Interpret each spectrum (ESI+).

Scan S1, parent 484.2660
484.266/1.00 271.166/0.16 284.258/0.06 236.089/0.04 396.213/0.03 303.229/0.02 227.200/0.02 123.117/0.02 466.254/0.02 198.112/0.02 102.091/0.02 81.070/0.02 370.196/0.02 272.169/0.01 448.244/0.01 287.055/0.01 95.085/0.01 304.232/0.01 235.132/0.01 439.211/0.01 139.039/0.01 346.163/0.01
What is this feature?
Likely formula C26H39NO6 ([M+Na]+, ion C26H39NNaO6+). RT = 6.2 min.
Fragment ions: 81.070: C6H9+ | 95.085: C7H11+ | 102.091: C5H12NO+ | 123.117: C9H15+ | 139.039: C7H7O3+ | 198.112: C10H16NO3+ | 227.200: C14H27O2+ | 235.132: C14H19O3+ | 236.089: C10H15NNaO4+ | 271.166: C16H24NaO2+ | 284.258: C17H34NO2+ | 303.229: C18H32NaO2+ loss of C8H7NO4 | 346.163: C19H24NO5+ loss of C7H15NaO | 396.213: C22H31NNaO4+ loss of C4H8O2 | 466.254: C26H37NNaO5+ loss of H2O | 484.266: C26H39NNaO6+ (precursor)

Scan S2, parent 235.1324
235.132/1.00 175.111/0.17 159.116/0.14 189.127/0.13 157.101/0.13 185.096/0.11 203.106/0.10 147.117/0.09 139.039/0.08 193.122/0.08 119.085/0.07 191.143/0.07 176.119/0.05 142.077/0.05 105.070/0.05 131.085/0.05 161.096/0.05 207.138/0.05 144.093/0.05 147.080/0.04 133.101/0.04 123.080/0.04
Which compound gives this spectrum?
Composition C14H19O3+; not identified further. Likely class: Pyrans. RT = 6.2 min.
Fragment ions: 105.070: C8H9+ loss of C6H10O3 | 119.085: C9H11+ loss of C5H8O3 | 123.080: C8H11O+ loss of C6H8O2 | 131.085: C10H11+ loss of C4H8O3 | 133.101: C10H13+ loss of C4H6O3 | 139.039: C7H7O3+ loss of C7H12 | 142.077: C11H10+• | 144.093: C11H12+• | 147.080: C10H11O+ loss of C4H8O2 | 147.117: C11H15+ loss of C3H4O3 | 157.101: C12H13+ loss of C2H6O3 | 159.116: C12H15+ loss of C2H4O3 | 161.096: C11H13O+ loss of C3H6O2 | 175.111: C12H15O+ loss of C2H4O2 | 176.119: C12H16O+• | 185.096: C13H13O+ loss of CH6O2 | 189.127: C13H17O+ loss of CH2O2 | 191.143: C13H19O+ loss of CO2 | 193.122: C12H17O2+ loss of C2H2O | 203.106: C13H15O2+ loss of CH4O | 207.138: C13H19O2+ loss of CO | 235.132: C14H19O3+ (precursor)

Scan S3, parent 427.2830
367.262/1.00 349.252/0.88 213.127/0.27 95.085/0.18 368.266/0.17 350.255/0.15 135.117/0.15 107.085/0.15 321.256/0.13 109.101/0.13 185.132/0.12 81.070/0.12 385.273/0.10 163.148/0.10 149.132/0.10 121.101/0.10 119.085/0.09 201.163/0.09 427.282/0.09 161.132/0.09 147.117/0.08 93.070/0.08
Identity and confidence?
Composition C27H39O4+; not identified further. RT = 6.2 min.
Fragment ions: 81.070: C6H9+ | 93.070: C7H9+ | 95.085: C7H11+ | 107.085: C8H11+ | 109.101: C8H13+ | 119.085: C9H11+ | 135.117: C10H15+ | 147.117: C11H15+ | 149.132: C11H17+ | 161.132: C12H17+ | 163.148: C12H19+ | 185.132: C14H17+ | 201.163: C15H21+ | 213.127: C15H17O+ | 321.256: C24H33+ loss of C3H6O4 | 349.252: C25H33O+ loss of C2H6O3 | 367.262: C25H35O2+ loss of C2H4O2 | 385.273: C25H37O3+ loss of C2H2O | 427.282: C27H39O4+ (precursor)

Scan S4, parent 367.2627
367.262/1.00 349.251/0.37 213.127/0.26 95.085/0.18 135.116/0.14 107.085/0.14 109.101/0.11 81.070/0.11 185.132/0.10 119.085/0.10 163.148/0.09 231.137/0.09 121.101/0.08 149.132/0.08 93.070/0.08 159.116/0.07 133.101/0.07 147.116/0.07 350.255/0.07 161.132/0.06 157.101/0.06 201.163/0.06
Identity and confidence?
Composition C25H35O2+; not identified further. Likely class: Prenol lipids. RT = 6.2 min.
Fragment ions: 81.070: C6H9+ | 93.070: C7H9+ | 95.085: C7H11+ | 107.085: C8H11+ | 109.101: C8H13+ | 119.085: C9H11+ | 133.101: C10H13+ | 135.116: C10H15+ | 147.116: C11H15+ | 149.132: C11H17+ | 157.101: C12H13+ | 159.116: C12H15+ | 161.132: C12H17+ | 163.148: C12H19+ | 185.132: C14H17+ loss of C11H18O2 | 201.163: C15H21+ loss of C10H14O2 | 213.127: C15H17O+ loss of C10H18O | 231.137: C15H19O2+ loss of C10H16 | 349.251: C25H33O+ loss of H2O | 367.262: C25H35O2+ (precursor)

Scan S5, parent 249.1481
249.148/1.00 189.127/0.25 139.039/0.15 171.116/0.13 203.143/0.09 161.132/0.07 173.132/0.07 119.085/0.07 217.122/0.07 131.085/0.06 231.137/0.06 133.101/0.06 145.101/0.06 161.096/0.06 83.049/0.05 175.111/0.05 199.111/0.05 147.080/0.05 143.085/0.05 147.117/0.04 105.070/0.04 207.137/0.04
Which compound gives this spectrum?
Likely formula C15H20O3 ([M+H]+, ion C15H21O3+). RT = 6.2 min.
Fragment ions: 83.049: C5H7O+ loss of C10H14O2 | 105.070: C8H9+ loss of C7H12O3 | 119.085: C9H11+ loss of C6H10O3 | 131.085: C10H11+ loss of C5H10O3 | 133.101: C10H13+ loss of C5H8O3 | 139.039: C7H7O3+ loss of C8H14 | 143.085: C11H11+ loss of C4H10O3 | 145.101: C11H13+ loss of C4H8O3 | 147.080: C10H11O+ loss of C5H10O2 | 147.117: C11H15+ loss of C4H6O3 | 161.096: C11H13O+ loss of C4H8O2 | 161.132: C12H17+ loss of C3H4O3 | 171.116: C13H15+ loss of C2H6O3 | 173.132: C13H17+ loss of C2H4O3 | 175.111: C12H15O+ loss of C3H6O2 | 189.127: C13H17O+ loss of C2H4O2 | 199.111: C14H15O+ loss of CH6O2 | 203.143: C14H19O+ loss of CH2O2 | 207.137: C13H19O2+ loss of C2H2O | 217.122: C14H17O2+ loss of CH4O | 231.137: C15H19O2+ loss of H2O | 249.148: C15H21O3+ (precursor)
Ranked candidates for C15H20O3 [M+H]+: CCC=C(C)C=C(C)c1oc(=O)cc(OC)c1C, p=0.28 | CCC=C(C)C=C(C)c1cc(OC)c(C)c(=O)o1, p=0.18 | CCC=C(C)C=C(C)c1oc(=O)c(C)c(O)c1C, p=0.13 | COc1cc(C=CC(C)=CC(C)C)oc(=O)c1C, p=0.03 | not listed, p=0.38

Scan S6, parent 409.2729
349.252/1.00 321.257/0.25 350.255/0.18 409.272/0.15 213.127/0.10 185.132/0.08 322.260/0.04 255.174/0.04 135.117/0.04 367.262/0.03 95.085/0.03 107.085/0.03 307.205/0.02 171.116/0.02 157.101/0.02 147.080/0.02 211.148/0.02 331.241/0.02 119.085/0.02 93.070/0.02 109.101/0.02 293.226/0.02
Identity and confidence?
Composition C27H37O3+; not identified further. RT = 6.3 min.
Fragment ions: 185.132: C14H17+ | 213.127: C15H17O+ loss of C12H20O2 | 321.257: C24H33+ loss of C3H4O3 | 349.252: C25H33O+ loss of C2H4O2 | 409.272: C27H37O3+ (precursor)

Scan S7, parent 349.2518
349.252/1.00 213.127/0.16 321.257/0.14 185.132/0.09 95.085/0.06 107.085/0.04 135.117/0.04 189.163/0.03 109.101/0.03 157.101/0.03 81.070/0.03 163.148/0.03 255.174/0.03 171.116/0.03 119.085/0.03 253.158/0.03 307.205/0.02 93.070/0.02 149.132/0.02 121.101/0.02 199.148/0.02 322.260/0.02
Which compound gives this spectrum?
Composition C25H33O+; not identified further. RT = 6.3 min.
Fragment ions: 81.070: C6H9+ | 93.070: C7H9+ | 95.085: C7H11+ | 107.085: C8H11+ | 109.101: C8H13+ | 119.085: C9H11+ | 135.117: C10H15+ | 149.132: C11H17+ | 157.101: C12H13+ loss of C13H20O | 163.148: C12H19+ loss of C13H14O | 171.116: C13H15+ loss of C12H18O | 185.132: C14H17+ loss of C11H16O | 189.163: C14H21+ loss of C11H12O | 199.148: C15H19+ loss of C10H14O | 213.127: C15H17O+ loss of C10H16 | 253.158: C18H21O+ loss of C7H12 | 255.174: C18H23O+ loss of C7H10 | 307.205: C22H27O+ loss of C3H6 | 321.257: C24H33+ loss of CO | 349.252: C25H33O+ (precursor)

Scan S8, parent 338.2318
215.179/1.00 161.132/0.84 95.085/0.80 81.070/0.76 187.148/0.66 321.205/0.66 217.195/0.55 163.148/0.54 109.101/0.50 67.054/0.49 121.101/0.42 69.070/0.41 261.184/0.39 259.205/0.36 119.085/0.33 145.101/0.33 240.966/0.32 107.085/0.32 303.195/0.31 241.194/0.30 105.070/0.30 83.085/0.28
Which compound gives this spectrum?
Likely formula C19H28O4 ([M+NH4]+, ion C19H32NO4+). RT = 6.3 min.
Fragment ions: 67.054: C5H7+ | 69.070: C5H9+ | 81.070: C6H9+ | 83.085: C6H11+ | 95.085: C7H11+ | 105.070: C8H9+ | 107.085: C8H11+ | 109.101: C8H13+ | 119.085: C9H11+ | 145.101: C11H13+ loss of C8H19NO4 | 161.132: C12H17+ loss of C7H15NO4 | 163.148: C12H19+ loss of C7H13NO4 | 187.148: C14H19+ loss of C5H13NO4 | 215.179: C16H23+ loss of C3H9NO4 | 217.195: C16H25+ loss of C3H7NO4 | 241.194: C18H25+ loss of CH7NO4 | 259.205: C18H27O+ loss of CH5NO3 | 261.184: C17H25O2+ loss of C2H7NO2 | 303.195: C19H27O3+ loss of H2O + NH3 | 321.205: C19H29O4+ loss of NH3

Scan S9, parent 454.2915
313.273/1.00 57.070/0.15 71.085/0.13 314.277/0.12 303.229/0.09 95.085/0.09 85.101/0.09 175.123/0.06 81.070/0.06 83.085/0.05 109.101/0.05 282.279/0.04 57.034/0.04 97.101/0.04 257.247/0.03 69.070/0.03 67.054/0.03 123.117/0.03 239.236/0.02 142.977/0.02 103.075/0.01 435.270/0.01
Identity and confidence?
LPE 16:0, C21H44NO7P, [M+H]+; lysophosphatidylethanolamine by its class-specific fragments. Branching and the place of the chain on the backbone are not determined. RT = 6.3 min.
Fragment ions: 57.034: C3H5O+ | 57.070: C4H9+ | 71.085: C5H11+ | 81.070: C6H9+ | 83.085: C6H11+ | 85.101: C6H13+ | 95.085: C7H11+ | 109.101: C8H13+ | 282.279: C18H36NO+ loss of C3H9O6P | 313.273: C19H37O3+ loss of C2H8NO4P

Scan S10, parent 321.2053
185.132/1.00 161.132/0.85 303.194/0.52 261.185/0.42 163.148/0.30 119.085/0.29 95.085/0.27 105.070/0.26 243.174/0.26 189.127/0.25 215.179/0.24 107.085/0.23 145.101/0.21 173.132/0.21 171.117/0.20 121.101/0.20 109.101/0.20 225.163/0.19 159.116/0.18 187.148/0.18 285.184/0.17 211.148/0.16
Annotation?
Composition C19H29O4+; not identified further. RT = 6.3 min.
Fragment ions: 95.085: C7H11+ | 105.070: C8H9+ | 107.085: C8H11+ | 109.101: C8H13+ | 119.085: C9H11+ | 145.101: C11H13+ loss of C8H16O4 | 159.116: C12H15+ loss of C7H14O4 | 161.132: C12H17+ loss of C7H12O4 | 163.148: C12H19+ loss of C7H10O4 | 171.117: C13H15+ loss of C6H14O4 | 173.132: C13H17+ loss of C6H12O4 | 185.132: C14H17+ loss of C5H12O4 | 187.148: C14H19+ loss of C5H10O4 | 189.127: C13H17O+ loss of C6H12O3 | 211.148: C16H19+ loss of C3H10O4 | 215.179: C16H23+ loss of C3H6O4 | 225.163: C17H21+ loss of C2H8O4 | 243.174: C17H23O+ loss of C2H6O3 | 261.185: C17H25O2+ loss of C2H4O2 | 285.184: C19H25O2+ loss of 2 H2O | 303.194: C19H27O3+ loss of H2O

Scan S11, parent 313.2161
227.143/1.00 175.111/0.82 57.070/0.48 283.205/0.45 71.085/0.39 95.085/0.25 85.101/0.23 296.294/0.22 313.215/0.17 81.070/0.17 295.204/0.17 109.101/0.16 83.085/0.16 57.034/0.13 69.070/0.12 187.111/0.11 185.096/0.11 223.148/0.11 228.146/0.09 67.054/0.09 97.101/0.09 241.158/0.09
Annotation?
Composition C21H29O2+; not identified further. RT = 6.3 min.
Fragment ions: 57.034: C3H5O+ | 57.070: C4H9+ | 67.054: C5H7+ | 69.070: C5H9+ | 71.085: C5H11+ | 81.070: C6H9+ | 83.085: C6H11+ | 85.101: C6H13+ | 95.085: C7H11+ | 97.101: C7H13+ | 109.101: C8H13+ | 175.111: C12H15O+ loss of C9H14O | 185.096: C13H13O+ loss of C8H16O | 187.111: C13H15O+ loss of C8H14O | 223.148: C17H19+ loss of C4H10O2 | 227.143: C16H19O+ loss of C5H10O | 241.158: C17H21O+ loss of C4H8O | 283.205: C20H27O+ loss of CH2O | 295.204: C21H27O+ loss of H2O | 313.215: C21H29O2+ (precursor)

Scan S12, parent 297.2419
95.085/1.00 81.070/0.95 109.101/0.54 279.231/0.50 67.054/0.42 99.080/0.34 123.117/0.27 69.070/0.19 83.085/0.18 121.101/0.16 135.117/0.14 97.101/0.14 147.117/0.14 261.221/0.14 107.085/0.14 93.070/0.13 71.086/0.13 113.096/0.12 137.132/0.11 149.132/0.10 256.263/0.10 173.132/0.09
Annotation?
Composition C18H33O3+; not identified further. RT = 6.3 min.
Fragment ions: 67.054: C5H7+ | 69.070: C5H9+ | 71.086: C5H11+ | 81.070: C6H9+ | 83.085: C6H11+ | 93.070: C7H9+ | 95.085: C7H11+ | 97.101: C7H13+ | 99.080: C6H11O+ loss of C12H22O2 | 107.085: C8H11+ loss of C10H22O3 | 109.101: C8H13+ loss of C10H20O3 | 113.096: C7H13O+ loss of C11H20O2 | 123.117: C9H15+ loss of C9H18O3 | 135.117: C10H15+ loss of C8H18O3 | 137.132: C10H17+ loss of C8H16O3 | 147.117: C11H15+ loss of C7H18O3 | 149.132: C11H17+ loss of C7H16O3 | 261.221: C18H29O+ loss of 2 H2O | 279.231: C18H31O2+ loss of H2O

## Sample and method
Sample origin: Alternaria
MS platform: Q Exactive
Preparation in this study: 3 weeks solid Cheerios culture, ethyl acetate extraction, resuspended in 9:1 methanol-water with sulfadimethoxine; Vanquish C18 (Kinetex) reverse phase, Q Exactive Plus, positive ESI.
Time: 3 weeks
Extract: ethyl acetate
Material: fungal culture extract
Method: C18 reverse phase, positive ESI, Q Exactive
Project: Chemical and Genetic Fungal Diversity
Accession: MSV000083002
